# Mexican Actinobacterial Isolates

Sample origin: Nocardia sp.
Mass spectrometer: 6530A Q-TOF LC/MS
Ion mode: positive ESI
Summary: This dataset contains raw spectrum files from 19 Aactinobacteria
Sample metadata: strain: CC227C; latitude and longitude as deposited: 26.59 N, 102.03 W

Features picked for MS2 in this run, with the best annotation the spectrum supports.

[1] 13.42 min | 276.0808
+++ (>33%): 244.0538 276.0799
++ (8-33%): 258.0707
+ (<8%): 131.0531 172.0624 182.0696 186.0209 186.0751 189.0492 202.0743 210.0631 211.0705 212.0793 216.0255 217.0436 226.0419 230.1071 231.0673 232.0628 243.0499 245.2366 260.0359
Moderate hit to Collismycin A, COc1cc(-c2ccccn2)nc(C=NO)c1SC; C13H13N3O2S as [M+H]+. The formula is firmer than the structure. Class: Organoheterocyclic compounds > Pyridines and derivatives.
Peak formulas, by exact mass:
- 182.0696 = C11H8N3+
- 212.0793 = C12H10N3O+
- 217.0436 = C11H9N2OS+
- 244.0538 = C12H10N3OS+
- 258.0707 = C13H12N3OS+
- 276.0799 = C13H14N3O2S+ (precursor)

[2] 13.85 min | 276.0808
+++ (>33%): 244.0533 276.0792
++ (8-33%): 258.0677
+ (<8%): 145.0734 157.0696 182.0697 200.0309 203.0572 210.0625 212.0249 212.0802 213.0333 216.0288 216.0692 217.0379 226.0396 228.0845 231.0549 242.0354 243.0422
Level 3: C13H13N3O2S | [M+H]+ | Collismycin A or isomer | S(C)c1c(OC)cc(-c2ccccn2)nc1C=NO. (Pyridines and derivatives).
Peak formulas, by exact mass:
- 182.0697 = C11H8N3+
- 212.0802 = C12H10N3O+
- 242.0354 = C12H8N3OS+
- 244.0533 = C12H10N3OS+
- 258.0677 = C13H12N3OS+
- 276.0792 = C13H14N3O2S+ (precursor)

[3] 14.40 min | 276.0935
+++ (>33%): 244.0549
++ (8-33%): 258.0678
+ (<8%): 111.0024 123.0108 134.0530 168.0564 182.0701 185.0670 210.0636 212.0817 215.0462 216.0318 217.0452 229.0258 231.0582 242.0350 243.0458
Not annotated.
